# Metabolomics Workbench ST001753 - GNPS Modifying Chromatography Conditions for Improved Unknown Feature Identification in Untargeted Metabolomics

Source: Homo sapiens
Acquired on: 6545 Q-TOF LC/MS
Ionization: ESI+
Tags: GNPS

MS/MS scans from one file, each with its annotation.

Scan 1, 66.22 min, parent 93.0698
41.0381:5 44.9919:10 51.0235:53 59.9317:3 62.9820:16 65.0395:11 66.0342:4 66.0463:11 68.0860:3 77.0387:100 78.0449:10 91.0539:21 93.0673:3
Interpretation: The ion is C7H9+.
Peaks:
- 41.0381 C3H5+
- 51.0235 C4H3+
- 77.0387 C6H5+

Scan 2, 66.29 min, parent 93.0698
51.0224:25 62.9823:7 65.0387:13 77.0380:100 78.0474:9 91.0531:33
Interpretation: The ion is C7H9+.
Peaks:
- 51.0224 C4H3+
- 65.0387 C5H5+
- 77.0380 C6H5+

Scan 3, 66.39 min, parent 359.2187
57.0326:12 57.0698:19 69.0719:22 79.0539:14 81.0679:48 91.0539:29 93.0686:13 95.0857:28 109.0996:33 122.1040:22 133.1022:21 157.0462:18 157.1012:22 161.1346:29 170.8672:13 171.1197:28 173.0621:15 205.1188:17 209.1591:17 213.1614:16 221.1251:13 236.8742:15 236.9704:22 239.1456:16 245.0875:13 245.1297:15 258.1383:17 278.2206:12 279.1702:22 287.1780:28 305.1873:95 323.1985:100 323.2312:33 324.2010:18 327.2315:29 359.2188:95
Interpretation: The ion is C20H32NaO4+.
Peaks:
- 57.0326 C3H5O+
- 57.0698 C4H9+
- 79.0539 C6H7+
- 91.0539 C7H7+
- 95.0857 C7H11+
- 157.0462 C5H10NaO4+
- 157.1012 C12H13+
- 205.1188 C11H18NaO2+
- 359.2188 C20H32NaO4+ precursor
Ranked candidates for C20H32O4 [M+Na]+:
- Prostaglandin A1, CCCCCC(O)C=CC1C=CC(=O)C1CCCCCCC(=O)O: 24%
- PGB1, CCCCCC(O)C=CC1=C(CCCCCCC(=O)O)C(=O)CC1: 12%
- other: 64%

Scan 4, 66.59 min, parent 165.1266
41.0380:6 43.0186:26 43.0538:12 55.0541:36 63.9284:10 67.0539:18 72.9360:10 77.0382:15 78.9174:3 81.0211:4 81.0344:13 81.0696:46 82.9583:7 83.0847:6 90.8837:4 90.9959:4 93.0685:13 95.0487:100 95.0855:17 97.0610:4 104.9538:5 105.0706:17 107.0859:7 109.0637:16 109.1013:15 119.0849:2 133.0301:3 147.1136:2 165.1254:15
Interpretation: The ion is C11H17O+.
Peaks:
- 41.0380 C3H5+
- 43.0186 C2H3O+
- 43.0538 C3H7+
- 55.0541 C4H7+
- 67.0539 C5H7+
- 77.0382 C6H5+
- 81.0696 C6H9+
- 83.0847 C6H11+
- 95.0487 C6H7O+
- 95.0855 C7H11+
- 105.0706 C8H9+
- 107.0859 C8H11+
- 109.0637 C7H9O+
- 109.1013 C8H13+
- 165.1254 C11H17O+ precursor

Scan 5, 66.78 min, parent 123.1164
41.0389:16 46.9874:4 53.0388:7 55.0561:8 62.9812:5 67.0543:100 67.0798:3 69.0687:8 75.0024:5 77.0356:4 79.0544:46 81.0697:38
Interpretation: The ion is C9H15+.
Peaks:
- 41.0389 C3H5+
- 53.0388 C4H5+
- 67.0543 C5H7+
- 79.0544 C6H7+
- 81.0697 C6H9+

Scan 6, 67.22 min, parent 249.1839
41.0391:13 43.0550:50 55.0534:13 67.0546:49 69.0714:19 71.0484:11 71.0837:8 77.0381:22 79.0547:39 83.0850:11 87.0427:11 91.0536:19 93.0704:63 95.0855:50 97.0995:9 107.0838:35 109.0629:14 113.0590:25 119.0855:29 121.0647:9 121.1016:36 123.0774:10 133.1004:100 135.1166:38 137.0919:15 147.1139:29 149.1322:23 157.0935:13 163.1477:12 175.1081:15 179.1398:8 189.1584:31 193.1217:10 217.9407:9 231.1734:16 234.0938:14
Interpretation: The ion is C16H25O2+.
Peaks:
- 41.0391 C3H5+
- 43.0550 C3H7+
- 55.0534 C4H7+
- 67.0546 C5H7+
- 71.0484 C4H7O+
- 77.0381 C6H5+
- 79.0547 C6H7+
- 83.0850 C6H11+
- 91.0536 C7H7+
- 93.0704 C7H9+
- 95.0855 C7H11+
- 113.0590 C6H9O2+
- 119.0855 C9H11+
- 121.0647 C8H9O+
- 121.1016 C9H13+
- 133.1004 C10H13+
- 135.1166 C10H15+
- 149.1322 C11H17+
- 163.1477 C12H19+
- 193.1217 C12H17O2+
- 231.1734 C16H23O+

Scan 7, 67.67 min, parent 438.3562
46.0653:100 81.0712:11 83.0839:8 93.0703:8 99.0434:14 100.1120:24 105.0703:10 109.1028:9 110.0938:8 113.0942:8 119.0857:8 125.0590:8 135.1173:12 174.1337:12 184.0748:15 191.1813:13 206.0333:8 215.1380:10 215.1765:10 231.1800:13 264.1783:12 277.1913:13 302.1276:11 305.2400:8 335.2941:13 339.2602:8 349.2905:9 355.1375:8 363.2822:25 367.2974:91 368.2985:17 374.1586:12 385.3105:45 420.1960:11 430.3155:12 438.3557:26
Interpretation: The ion is C26H48NO4+. Class: Steroids and steroid derivatives.
Peaks:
- 46.0653 C2H8N+
- 93.0703 C7H9+
- 99.0434 C5H7O2+
- 100.1120 C6H14N+
- 105.0703 C8H9+
- 119.0857 C9H11+
- 125.0590 C7H9O2+
- 135.1173 C10H15+
- 335.2941 C22H39O2+
- 367.2974 C26H39O+
- 385.3105 C26H41O2+
- 438.3557 C26H48NO4+ precursor
Ranked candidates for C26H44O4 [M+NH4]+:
- Obeticholic acid, CCC1C(O)C2C3CCC(C(C)CCC(=O)O)C3(C)CCC2C2(C)CCC(O)CC12: 24%
- CC(CC(C)C1CCC2C3C(O)C(C)C4CC(O)CCC4(C)C3CCC12C)C(=O)O: 11%
- CC(CCCCC(=O)O)C1CCC2C1C(C)CC1C2C(O)CC2CC(O)CCC21C: 7%
- Dihomohyodeoxycholic acid, CC(CCCCC(=O)O)C1CCC2C3CC(O)C4CC(O)CCC4(C)C3CCC12C: 6%
- Dihomoursodeoxycholic acid, CC(CCCCC(=O)O)C1CCC2C3C(O)CC4CC(O)CCC4(C)C3CCC12C: 5%
- other: 47%

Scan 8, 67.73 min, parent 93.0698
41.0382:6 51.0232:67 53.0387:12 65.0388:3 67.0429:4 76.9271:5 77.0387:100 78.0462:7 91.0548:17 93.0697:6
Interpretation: The ion is C7H9+.
Peaks:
- 41.0382 C3H5+
- 51.0232 C4H3+
- 53.0387 C4H5+
- 77.0387 C6H5+
- 93.0697 C7H9+ precursor

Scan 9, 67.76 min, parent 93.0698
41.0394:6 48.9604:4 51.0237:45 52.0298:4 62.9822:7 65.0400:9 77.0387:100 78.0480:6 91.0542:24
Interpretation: The ion is C7H9+.
Peaks:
- 41.0394 C3H5+
- 51.0237 C4H3+
- 77.0387 C6H5+

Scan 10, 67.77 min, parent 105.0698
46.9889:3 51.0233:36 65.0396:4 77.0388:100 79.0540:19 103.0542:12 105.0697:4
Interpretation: The ion is C8H9+.
Peaks:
- 51.0233 C4H3+
- 77.0388 C6H5+
- 79.0540 C6H7+
- 105.0697 C8H9+ precursor

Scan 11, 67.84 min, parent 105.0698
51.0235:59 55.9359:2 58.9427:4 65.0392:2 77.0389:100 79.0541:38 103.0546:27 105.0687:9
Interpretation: The ion is C8H9+.
Peaks:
- 51.0235 C4H3+
- 77.0389 C6H5+
- 79.0541 C6H7+
- 105.0687 C8H9+ precursor

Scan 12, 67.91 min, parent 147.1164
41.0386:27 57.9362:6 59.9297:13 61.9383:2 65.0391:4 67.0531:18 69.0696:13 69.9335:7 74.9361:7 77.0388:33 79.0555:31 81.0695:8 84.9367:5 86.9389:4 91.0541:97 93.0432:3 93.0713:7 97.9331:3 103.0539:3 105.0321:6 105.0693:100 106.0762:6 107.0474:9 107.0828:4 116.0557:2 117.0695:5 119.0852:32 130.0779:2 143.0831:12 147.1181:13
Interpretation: The ion is C11H15+.
Peaks:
- 41.0386 C3H5+
- 65.0391 C5H5+
- 69.0696 C5H9+
- 77.0388 C6H5+
- 81.0695 C6H9+
- 91.0541 C7H7+
- 105.0693 C8H9+
- 117.0695 C9H9+
- 119.0852 C9H11+
- 147.1181 C11H15+ precursor

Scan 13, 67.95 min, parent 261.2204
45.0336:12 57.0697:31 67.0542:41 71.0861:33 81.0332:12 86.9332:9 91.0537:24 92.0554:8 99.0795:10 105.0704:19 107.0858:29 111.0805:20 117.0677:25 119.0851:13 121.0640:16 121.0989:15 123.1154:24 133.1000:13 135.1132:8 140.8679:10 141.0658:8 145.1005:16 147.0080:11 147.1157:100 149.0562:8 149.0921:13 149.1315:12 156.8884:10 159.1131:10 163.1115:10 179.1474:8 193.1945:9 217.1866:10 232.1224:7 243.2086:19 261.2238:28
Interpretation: The ion is C18H29O+.
Peaks:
- 45.0336 C2H5O+
- 57.0697 C4H9+
- 67.0542 C5H7+
- 71.0861 C5H11+
- 81.0332 C5H5O+
- 91.0537 C7H7+
- 99.0795 C6H11O+
- 105.0704 C8H9+
- 107.0858 C8H11+
- 111.0805 C7H11O+
- 119.0851 C9H11+
- 121.0640 C8H9O+
- 133.1000 C10H13+
- 145.1005 C11H13+
- 147.1157 C11H15+
- 149.1315 C11H17+
- 163.1115 C11H15O+
- 193.1945 C14H25+
- 261.2238 C18H29O+ precursor

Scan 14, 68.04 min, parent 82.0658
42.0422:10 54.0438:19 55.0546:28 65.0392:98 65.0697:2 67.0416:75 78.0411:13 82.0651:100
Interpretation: The ion is C5H8N+.
Peaks:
- 55.0546 C4H7+
- 65.0392 C5H5+
- 82.0651 C5H8N+ precursor
Ranked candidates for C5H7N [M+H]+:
- 2-Methyl-1H-pyrrole, Cc1ccc[nH]1: 14%
- 1-Methylpyrrole, Cn1cccc1: 6%
- other: 80%

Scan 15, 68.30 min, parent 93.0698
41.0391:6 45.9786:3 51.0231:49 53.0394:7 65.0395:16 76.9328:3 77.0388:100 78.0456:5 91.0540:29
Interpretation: The ion is C7H9+.
Peaks:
- 41.0391 C3H5+
- 51.0231 C4H3+
- 53.0394 C4H5+
- 77.0388 C6H5+

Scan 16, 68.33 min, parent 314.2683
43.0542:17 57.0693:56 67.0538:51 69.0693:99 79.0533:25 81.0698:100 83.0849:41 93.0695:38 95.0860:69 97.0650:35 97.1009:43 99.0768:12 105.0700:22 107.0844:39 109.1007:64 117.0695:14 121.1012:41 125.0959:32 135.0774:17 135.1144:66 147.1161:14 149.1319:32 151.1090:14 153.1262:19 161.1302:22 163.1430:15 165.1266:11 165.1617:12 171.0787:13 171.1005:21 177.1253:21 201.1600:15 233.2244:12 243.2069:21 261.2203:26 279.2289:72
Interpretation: The ion is C18H36NO3+.
Peaks:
- 43.0542 C3H7+
- 57.0693 C4H9+
- 67.0538 C5H7+
- 69.0693 C5H9+
- 79.0533 C6H7+
- 81.0698 C6H9+
- 83.0849 C6H11+
- 93.0695 C7H9+
- 95.0860 C7H11+
- 97.0650 C6H9O+
- 97.1009 C7H13+
- 105.0700 C8H9+
- 107.0844 C8H11+
- 109.1007 C8H13+
- 117.0695 C9H9+
- 121.1012 C9H13+
- 125.0959 C8H13O+
- 147.1161 C11H15+
- 149.1319 C11H17+
- 153.1262 C10H17O+
- 165.1266 C11H17O+
- 171.1005 C9H15O3+
- 261.2203 C18H29O+

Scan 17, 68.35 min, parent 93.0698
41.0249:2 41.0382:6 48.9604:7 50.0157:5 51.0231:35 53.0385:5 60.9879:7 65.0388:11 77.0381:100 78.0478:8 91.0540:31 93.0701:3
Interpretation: The ion is C7H9+. Co-elutes with 16, which gives this ion as a fragment: possibly formed in the source.
Peaks:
- 41.0382 C3H5+
- 51.0231 C4H3+
- 53.0385 C4H5+
- 65.0388 C5H5+
- 77.0381 C6H5+
- 93.0701 C7H9+ precursor

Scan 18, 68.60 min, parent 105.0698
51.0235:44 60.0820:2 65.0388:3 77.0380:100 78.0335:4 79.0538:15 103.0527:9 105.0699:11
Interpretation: The ion is C8H9+.
Peaks:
- 51.0235 C4H3+
- 77.0380 C6H5+
- 79.0538 C6H7+
- 105.0699 C8H9+ precursor
